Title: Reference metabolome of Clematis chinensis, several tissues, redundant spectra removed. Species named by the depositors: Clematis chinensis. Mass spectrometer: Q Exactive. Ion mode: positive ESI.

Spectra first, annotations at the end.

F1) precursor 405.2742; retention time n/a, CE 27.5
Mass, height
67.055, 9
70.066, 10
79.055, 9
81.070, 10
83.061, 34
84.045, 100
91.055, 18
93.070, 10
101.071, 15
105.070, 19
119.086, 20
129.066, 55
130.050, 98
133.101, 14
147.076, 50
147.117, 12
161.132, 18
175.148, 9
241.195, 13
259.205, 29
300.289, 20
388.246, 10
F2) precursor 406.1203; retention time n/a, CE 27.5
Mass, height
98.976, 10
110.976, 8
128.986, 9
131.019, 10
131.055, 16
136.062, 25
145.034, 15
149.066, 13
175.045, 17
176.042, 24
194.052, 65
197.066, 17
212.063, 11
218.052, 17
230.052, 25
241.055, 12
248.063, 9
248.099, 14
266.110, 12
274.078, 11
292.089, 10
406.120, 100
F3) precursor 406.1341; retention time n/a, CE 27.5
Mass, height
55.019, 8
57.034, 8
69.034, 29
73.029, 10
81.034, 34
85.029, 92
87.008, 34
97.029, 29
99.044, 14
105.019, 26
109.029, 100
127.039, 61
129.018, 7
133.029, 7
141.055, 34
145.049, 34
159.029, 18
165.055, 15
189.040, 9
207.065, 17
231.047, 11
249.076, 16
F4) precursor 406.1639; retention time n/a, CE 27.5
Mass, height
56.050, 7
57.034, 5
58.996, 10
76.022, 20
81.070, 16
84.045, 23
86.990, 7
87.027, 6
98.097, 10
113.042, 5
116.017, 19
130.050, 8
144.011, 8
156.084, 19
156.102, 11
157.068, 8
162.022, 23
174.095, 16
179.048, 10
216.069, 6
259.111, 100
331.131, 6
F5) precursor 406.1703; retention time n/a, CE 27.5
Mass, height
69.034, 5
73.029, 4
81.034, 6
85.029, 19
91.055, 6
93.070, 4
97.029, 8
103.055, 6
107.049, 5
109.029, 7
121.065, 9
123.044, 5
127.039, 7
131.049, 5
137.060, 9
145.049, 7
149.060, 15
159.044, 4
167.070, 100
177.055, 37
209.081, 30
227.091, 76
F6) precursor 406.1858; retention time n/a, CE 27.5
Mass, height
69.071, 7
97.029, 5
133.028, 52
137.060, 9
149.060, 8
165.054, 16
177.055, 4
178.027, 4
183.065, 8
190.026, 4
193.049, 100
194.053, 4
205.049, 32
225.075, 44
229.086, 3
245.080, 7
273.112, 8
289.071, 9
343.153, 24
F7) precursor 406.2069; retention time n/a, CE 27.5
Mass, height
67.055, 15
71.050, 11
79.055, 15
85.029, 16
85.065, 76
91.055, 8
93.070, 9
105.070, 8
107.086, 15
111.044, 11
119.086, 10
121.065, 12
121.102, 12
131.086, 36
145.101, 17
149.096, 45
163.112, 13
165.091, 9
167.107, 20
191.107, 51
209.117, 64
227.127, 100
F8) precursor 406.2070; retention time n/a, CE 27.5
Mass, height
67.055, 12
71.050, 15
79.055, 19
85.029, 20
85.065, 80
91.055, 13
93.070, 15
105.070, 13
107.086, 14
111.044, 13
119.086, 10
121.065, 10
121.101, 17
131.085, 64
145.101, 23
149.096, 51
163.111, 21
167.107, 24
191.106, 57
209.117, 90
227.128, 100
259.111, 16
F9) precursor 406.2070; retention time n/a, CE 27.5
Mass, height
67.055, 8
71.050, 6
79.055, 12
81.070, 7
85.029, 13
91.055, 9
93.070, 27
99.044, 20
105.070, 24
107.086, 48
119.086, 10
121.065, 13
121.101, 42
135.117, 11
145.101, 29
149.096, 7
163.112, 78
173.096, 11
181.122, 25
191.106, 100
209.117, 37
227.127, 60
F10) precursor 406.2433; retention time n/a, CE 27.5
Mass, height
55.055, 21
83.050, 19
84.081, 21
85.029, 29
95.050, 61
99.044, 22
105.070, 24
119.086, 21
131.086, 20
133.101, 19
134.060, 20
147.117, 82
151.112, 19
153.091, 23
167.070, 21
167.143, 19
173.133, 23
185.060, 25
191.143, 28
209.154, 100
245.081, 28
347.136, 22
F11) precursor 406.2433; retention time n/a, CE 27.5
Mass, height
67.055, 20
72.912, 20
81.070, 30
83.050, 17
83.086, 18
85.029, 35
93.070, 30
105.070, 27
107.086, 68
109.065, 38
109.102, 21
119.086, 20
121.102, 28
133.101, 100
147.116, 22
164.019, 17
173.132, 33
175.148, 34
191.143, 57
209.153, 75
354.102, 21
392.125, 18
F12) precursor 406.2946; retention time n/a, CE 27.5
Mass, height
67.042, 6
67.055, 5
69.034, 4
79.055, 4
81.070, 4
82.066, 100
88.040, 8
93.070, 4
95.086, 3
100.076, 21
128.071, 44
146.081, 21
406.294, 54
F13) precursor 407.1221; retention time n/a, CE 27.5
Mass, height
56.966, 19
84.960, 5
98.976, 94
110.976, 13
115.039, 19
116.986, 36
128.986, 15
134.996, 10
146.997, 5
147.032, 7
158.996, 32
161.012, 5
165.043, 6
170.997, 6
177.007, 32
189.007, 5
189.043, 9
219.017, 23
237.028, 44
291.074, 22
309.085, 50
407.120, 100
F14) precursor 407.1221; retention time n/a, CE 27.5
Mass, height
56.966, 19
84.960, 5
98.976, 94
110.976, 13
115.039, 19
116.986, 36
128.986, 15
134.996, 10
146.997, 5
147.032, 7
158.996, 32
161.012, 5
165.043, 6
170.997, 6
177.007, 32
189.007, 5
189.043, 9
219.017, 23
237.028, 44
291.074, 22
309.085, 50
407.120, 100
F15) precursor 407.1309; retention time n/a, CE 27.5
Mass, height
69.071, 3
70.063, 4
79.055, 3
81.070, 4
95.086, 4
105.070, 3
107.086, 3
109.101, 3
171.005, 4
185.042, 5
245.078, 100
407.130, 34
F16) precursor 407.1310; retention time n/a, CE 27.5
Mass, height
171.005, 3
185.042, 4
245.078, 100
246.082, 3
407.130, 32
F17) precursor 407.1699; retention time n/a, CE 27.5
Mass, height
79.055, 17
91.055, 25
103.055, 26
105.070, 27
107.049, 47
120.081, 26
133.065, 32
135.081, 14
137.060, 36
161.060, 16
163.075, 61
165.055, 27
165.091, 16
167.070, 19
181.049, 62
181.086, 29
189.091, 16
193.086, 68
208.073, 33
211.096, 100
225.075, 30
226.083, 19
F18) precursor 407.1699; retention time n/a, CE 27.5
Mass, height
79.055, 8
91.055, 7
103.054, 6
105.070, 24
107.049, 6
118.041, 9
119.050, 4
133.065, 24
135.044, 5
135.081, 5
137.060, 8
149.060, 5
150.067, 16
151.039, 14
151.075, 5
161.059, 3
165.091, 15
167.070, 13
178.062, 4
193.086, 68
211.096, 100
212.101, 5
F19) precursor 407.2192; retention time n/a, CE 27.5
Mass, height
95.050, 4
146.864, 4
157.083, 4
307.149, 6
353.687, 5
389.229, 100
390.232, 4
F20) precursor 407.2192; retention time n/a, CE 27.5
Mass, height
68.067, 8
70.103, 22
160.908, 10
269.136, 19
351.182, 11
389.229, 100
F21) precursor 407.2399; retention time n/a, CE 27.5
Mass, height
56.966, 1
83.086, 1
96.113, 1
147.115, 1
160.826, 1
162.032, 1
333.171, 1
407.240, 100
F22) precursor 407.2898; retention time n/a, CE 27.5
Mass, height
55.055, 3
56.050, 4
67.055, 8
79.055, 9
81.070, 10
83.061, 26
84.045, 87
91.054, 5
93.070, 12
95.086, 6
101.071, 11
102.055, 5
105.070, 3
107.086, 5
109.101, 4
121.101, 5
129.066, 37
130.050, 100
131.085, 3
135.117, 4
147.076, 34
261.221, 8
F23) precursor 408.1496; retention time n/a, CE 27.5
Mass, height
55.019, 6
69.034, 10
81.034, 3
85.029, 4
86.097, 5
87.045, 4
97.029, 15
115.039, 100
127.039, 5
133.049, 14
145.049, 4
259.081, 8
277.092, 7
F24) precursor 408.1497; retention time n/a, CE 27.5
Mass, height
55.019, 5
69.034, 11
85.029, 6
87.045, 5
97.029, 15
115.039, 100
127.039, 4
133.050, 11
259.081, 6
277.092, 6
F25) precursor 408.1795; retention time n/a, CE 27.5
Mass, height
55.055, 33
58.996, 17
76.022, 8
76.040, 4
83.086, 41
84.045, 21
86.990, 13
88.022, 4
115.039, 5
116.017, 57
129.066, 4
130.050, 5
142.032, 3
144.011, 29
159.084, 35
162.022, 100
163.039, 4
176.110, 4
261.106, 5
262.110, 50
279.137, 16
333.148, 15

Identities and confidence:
F1 (405.2742): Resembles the [M+H]+ spectrum of FA 20:4 amide of glutamine (m/z 433.3061); the precursor differs by -C2H4. So [M+H]+ of C23H36N2O4. Most simply C2H4 fewer (chain two carbons shorter), position undetermined. The formula is firmer than the structure.
Peak formulas, by exact mass: 67.055 C5H7+; 79.055 C6H7+; 81.070 C6H9+; 83.061 C4H7N2+; 84.045 C4H6NO+; 91.055 C7H7+; 93.070 C7H9+; 101.071 C4H9N2O+; 105.070 C8H9+; 119.086 C9H11+; 129.066 C5H9N2O2+; 130.050 C5H8NO3+; 133.101 C10H13+; 147.076 C5H11N2O3+; 147.117 C11H15+; 161.132 C12H17+; 175.148 C13H19+
F2 (406.1203): Unassigned.
F3 (406.1341): C16H24NO11+; most likely C16H20O11 as [M+NH4]+. No structure assigned. Likely class: Organooxygen compounds.
Chance of each structure for C16H20O11 [M+NH4]+: COc1cc(OC2OC(COC(=O)CC(=O)O)C(O)C(O)C2O)ccc1O (in silico) 0.13; none of these 0.87
Peak formulas, by exact mass: 55.019 C3H3O+; 57.034 C3H5O+; 69.034 C4H5O+; 73.029 C3H5O2+; 81.034 C5H5O+; 85.029 C4H5O2+; 87.008 C3H3O3+; 97.029 C5H5O2+; 99.044 C5H7O2+; 105.019 C3H5O4+; 109.029 C6H5O2+; 127.039 C6H7O3+; 129.018 C5H5O4+; 133.029 C8H5O2+; 141.055 C7H9O3+; 145.049 C6H9O4+; 159.029 C6H7O5+; 165.055 C9H9O3+; 189.040 C7H9O6+; 207.065 C11H11O4+; 249.076 C13H13O5+
F4 (406.1639): C16H28N3O7S+; most likely C16H27N3O7S as [M+H]+. No structure assigned. Likely class: Carboxylic acids and derivatives.
Chance of each structure for C16H27N3O7S [M+H]+: CCCC(CC=O)SCC(NC(=O)CCC(N)C(=O)O)C(=O)NCC(=O)O 0.30; none of these 0.70
Peak formulas, by exact mass: 56.050 C3H6N+; 57.034 C3H5O+; 58.996 C2H3S+; 76.022 C2H6NS+; 81.070 C6H9+; 84.045 C4H6NO+; 86.990 C3H3OS+; 87.027 C4H7S+; 98.097 C6H12N+; 113.042 C6H9S+; 116.017 C4H6NOS+; 130.050 C5H8NO3+; 144.011 C5H6NO2S+; 156.084 C8H14NS+; 156.102 C8H14NO2+; 157.068 C8H13OS+; 162.022 C5H8NO3S+; 174.095 C8H16NOS+; 179.048 C5H11N2O3S+; 216.069 C9H14NO3S+; 259.111 C11H19N2O3S+; 331.131 C14H23N2O5S+
F5 (406.1703): C17H28NO10+; most likely C17H24O10 as [M+NH4]+. No structure assigned. Likely class: Organooxygen compounds.
Chance of each structure for C17H24O10 [M+NH4]+: COc1cc(CCC(=O)O)cc(OC)c1OC1OC(CO)C(O)C(O)C1O (in silico) 0.16; COc1cc(CCC(=O)OC2OC(CO)C(O)C(O)C2O)cc(OC)c1O (in silico) 0.03; none of these 0.81
Peak formulas, by exact mass: 69.034 C4H5O+; 81.034 C5H5O+; 85.029 C4H5O2+; 91.055 C7H7+; 97.029 C5H5O2+; 103.055 C8H7+; 107.049 C7H7O+; 109.029 C6H5O2+; 121.065 C8H9O+; 123.044 C7H7O2+; 127.039 C6H7O3+; 131.049 C9H7O+; 137.060 C8H9O2+; 145.049 C6H9O4+; 149.060 C9H9O2+; 167.070 C9H11O3+; 177.055 C10H9O3+; 209.081 C11H13O4+; 227.091 C11H15O5+
F6 (406.1858): C21H28NO7+; most likely C21H24O7 as [M+NH4]+. No structure assigned.
Peak formulas, by exact mass: 69.071 C5H9+; 97.029 C5H5O2+; 133.028 C8H5O2+; 137.060 C8H9O2+; 149.060 C9H9O2+; 165.054 C9H9O3+; 183.065 C9H11O4+; 193.049 C10H9O4+; 205.049 C11H9O4+; 225.075 C11H13O5+; 245.080 C14H13O4+; 273.112 C16H17O4+; 289.071 C15H13O6+; 343.153 C20H23O5+
F7 (406.2069): Putatively 12:4+3O fatty acyl hexoside (C18H28O9, [M+NH4]+): O=C(O)CC1CCC(=O)C1CC=CCCOC1OC(CO)C(O)C(O)C1O Isomers are not excluded. Compound class: Lipids and lipid-like molecules > Fatty Acyls.
Peak formulas, by exact mass: 67.055 C5H7+; 71.050 C4H7O+; 79.055 C6H7+; 85.029 C4H5O2+; 85.065 C5H9O+; 91.055 C7H7+; 93.070 C7H9+; 105.070 C8H9+; 107.086 C8H11+; 111.044 C6H7O2+; 119.086 C9H11+; 121.065 C8H9O+; 121.102 C9H13+; 131.086 C10H11+; 145.101 C11H13+; 149.096 C10H13O+; 163.112 C11H15O+; 165.091 C10H13O2+; 167.107 C10H15O2+; 191.107 C12H15O2+; 209.117 C12H17O3+; 227.127 C12H19O4+
F8 (406.2070): Composition C18H32NO9+; not identified further. Likely class: Fatty Acyls.
Peak formulas, by exact mass: 67.055 C5H7+; 71.050 C4H7O+; 79.055 C6H7+; 85.029 C4H5O2+; 85.065 C5H9O+; 91.055 C7H7+; 93.070 C7H9+; 105.070 C8H9+; 107.086 C8H11+; 111.044 C6H7O2+; 119.086 C9H11+; 121.065 C8H9O+; 121.101 C9H13+; 131.085 C10H11+; 145.101 C11H13+; 149.096 C10H13O+; 163.111 C11H15O+; 167.107 C10H15O2+; 191.106 C12H15O2+; 209.117 C12H17O3+; 227.128 C12H19O4+
F9 (406.2070): C18H32NO9+; most likely C18H28O9 as [M+NH4]+. No structure assigned.
Chance of each structure for C18H28O9 [M+NH4]+: 12:4+3O fatty acyl hexoside, O=C(O)CC1CCC(=O)C1CC=CCCOC1OC(CO)C(O)C(O)C1O 0.06; CC=CC(CC1C(=O)CCC1CC(=O)O)OC1OC(CO)C(O)C(O)C1O 0.05; none of these 0.89
Peak formulas, by exact mass: 67.055 C5H7+; 71.050 C4H7O+; 79.055 C6H7+; 81.070 C6H9+; 85.029 C4H5O2+; 91.055 C7H7+; 93.070 C7H9+; 99.044 C5H7O2+; 105.070 C8H9+; 107.086 C8H11+; 119.086 C9H11+; 121.065 C8H9O+; 121.101 C9H13+; 135.117 C10H15+; 145.101 C11H13+; 149.096 C10H13O+; 163.112 C11H15O+; 173.096 C12H13O+; 181.122 C11H17O2+; 191.106 C12H15O2+; 209.117 C12H17O3+; 227.127 C12H19O4+
F10 (406.2433): Composition C19H36NO8+; not identified further. (p = 1.00).
Peak formulas, by exact mass: 55.055 C4H7+; 83.050 C5H7O+; 85.029 C4H5O2+; 95.050 C6H7O+; 99.044 C5H7O2+; 105.070 C8H9+; 119.086 C9H11+; 131.086 C10H11+; 133.101 C10H13+; 147.117 C11H15+; 151.112 C10H15O+; 153.091 C9H13O2+; 167.070 C9H11O3+; 167.143 C11H19O+; 173.133 C13H17+; 185.060 C12H9O2+; 191.143 C13H19O+; 209.154 C13H21O2+
F11 (406.2433): C19H36NO8+; most likely C19H32O8 as [M+NH4]+. No structure assigned. Likely class: Prenol lipids. (p = 0.93).
Peak formulas, by exact mass: 67.055 C5H7+; 81.070 C6H9+; 83.050 C5H7O+; 83.086 C6H11+; 85.029 C4H5O2+; 93.070 C7H9+; 105.070 C8H9+; 107.086 C8H11+; 109.065 C7H9O+; 109.102 C8H13+; 119.086 C9H11+; 121.102 C9H13+; 133.101 C10H13+; 164.019 C4H6NO6+; 173.132 C13H17+; 175.148 C13H19+; 191.143 C13H19O+; 209.153 C13H21O2+
F12 (406.2946): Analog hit: FA 18:3 amide of aminoadipate | [M+H]+ | delta -15.9949 | -O. That gives C24H39NO4 ([M+H]+). The link is tentative.
Peak formulas, by exact mass: 79.055 C6H7+; 81.070 C6H9+; 82.066 C5H8N+; 93.070 C7H9+; 95.086 C7H11+; 100.076 C5H10NO+; 128.071 C6H10NO2+; 146.081 C6H12NO3+; 406.294 C24H40NO4+ precursor
F13 (407.1221): Unassigned.
F14 (407.1221): Unknown.
F15 (407.1309): C18H24NaO9+; most likely C18H24O9 as [M+Na]+. No structure assigned.
Chance of each structure for C18H24O9 [M+Na]+: CCCCOC(=O)c1ccccc1C(=O)OC1OC(CO)C(O)C(O)C1O (in silico) 0.17; CCCCC1(O)OC(=O)c2cccc(OC3OC(CO)C(O)C(O)C3O)c21 0.06; none of these 0.77
Peak formulas, by exact mass: 81.070 C6H9+; 95.086 C7H11+; 185.042 C6H10NaO5+; 245.078 C12H14NaO4+; 407.130 C18H24NaO9+ precursor
F16 (407.1310): C18H24NaO9+; most likely C18H24O9 as [M+Na]+. No structure assigned.
Chance of each structure for C18H24O9 [M+Na]+: CCCCOC(=O)c1ccccc1C(=O)OC1OC(CO)C(O)C(O)C1O (in silico) 0.17; CCCCC1(O)OC(=O)c2cccc(OC3OC(CO)C(O)C(O)C3O)c21 0.06; none of these 0.77
Peak formulas, by exact mass: 245.078 C12H14NaO4+; 407.130 C18H24NaO9+ precursor
F17 (407.1699): C21H27O8+ fits the precursor and fragments; [M+H]+ of C21H26O8. Structure not assigned.
Peak formulas, by exact mass: 79.055 C6H7+; 91.055 C7H7+; 103.055 C8H7+; 105.070 C8H9+; 107.049 C7H7O+; 133.065 C9H9O+; 135.081 C9H11O+; 137.060 C8H9O2+; 161.060 C10H9O2+; 163.075 C10H11O2+; 165.055 C9H9O3+; 165.091 C10H13O2+; 167.070 C9H11O3+; 181.049 C9H9O4+; 181.086 C10H13O3+; 189.091 C12H13O2+; 193.086 C11H13O3+; 208.073 C11H12O4+•; 211.096 C11H15O4+; 225.075 C11H13O5+; 226.083 C11H14O5+•
F18 (407.1699): C21H27O8+; most likely C21H26O8 as [M+H]+. No structure assigned. (p = 0.96).
Peak formulas, by exact mass: 79.055 C6H7+; 91.055 C7H7+; 103.054 C8H7+; 105.070 C8H9+; 107.049 C7H7O+; 133.065 C9H9O+; 135.044 C8H7O2+; 135.081 C9H11O+; 137.060 C8H9O2+; 149.060 C9H9O2+; 150.067 C9H10O2+•; 151.039 C8H7O3+; 151.075 C9H11O2+; 165.091 C10H13O2+; 167.070 C9H11O3+; 193.086 C11H13O3+; 211.096 C11H15O4+
F19 (407.2192): Not annotated.
F20 (407.2192): Not annotated.
F21 (407.2399): No annotation.
F22 (407.2898): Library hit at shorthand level: FA 18:3 amide of glutamine | C23H38N2O4 | [M+H]+. The chain is known only by its carbons and double bonds. (N-acyl amide).
Peak formulas, by exact mass: 55.055 C4H7+; 56.050 C3H6N+; 67.055 C5H7+; 79.055 C6H7+; 81.070 C6H9+; 83.061 C4H7N2+; 84.045 C4H6NO+; 91.054 C7H7+; 93.070 C7H9+; 95.086 C7H11+; 101.071 C4H9N2O+; 102.055 C4H8NO2+; 105.070 C8H9+; 107.086 C8H11+; 109.101 C8H13+; 121.101 C9H13+; 129.066 C5H9N2O2+; 130.050 C5H8NO3+; 131.085 C10H11+; 135.117 C10H15+; 147.076 C5H11N2O3+
F23 (408.1496): C16H26NO11+; most likely C16H22O11 as [M+NH4]+. No structure assigned. (p = 0.84).
Peak formulas, by exact mass: 55.019 C3H3O+; 69.034 C4H5O+; 85.029 C4H5O2+; 87.045 C4H7O2+; 97.029 C5H5O2+; 115.039 C5H7O3+; 127.039 C6H7O3+; 133.049 C5H9O4+; 259.081 C11H15O7+; 277.092 C11H17O8+
F24 (408.1497): C16H26NO11+; most likely C16H22O11 as [M+NH4]+. No structure assigned.
Peak formulas, by exact mass: 55.019 C3H3O+; 69.034 C4H5O+; 85.029 C4H5O2+; 87.045 C4H7O2+; 97.029 C5H5O2+; 115.039 C5H7O3+; 133.050 C5H9O4+; 259.081 C11H15O7+; 277.092 C11H17O8+
F25 (408.1795): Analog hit: S-hexyl-glutathione | CCCCCCSCC(NC(=O)CCC(N)C(=O)O)C(=O)NCC(=O)O | [M+H]+ | delta +15.9949 | +O. Likely C16H29N3O7S, observed as [M+H]+. The link is tentative.
Peak formulas, by exact mass: 55.055 C4H7+; 58.996 C2H3S+; 76.022 C2H6NS+; 76.040 C2H6NO2+; 83.086 C6H11+; 84.045 C4H6NO+; 86.990 C3H3OS+; 88.022 C3H6NS+; 116.017 C4H6NOS+; 129.066 C5H9N2O2+; 130.050 C5H8NO3+; 144.011 C5H6NO2S+; 159.084 C8H15OS+; 162.022 C5H8NO3S+; 176.110 C8H18NOS+; 262.110 C11H20NO4S+; 279.137 C11H23N2O4S+; 333.148 C14H25N2O5S+
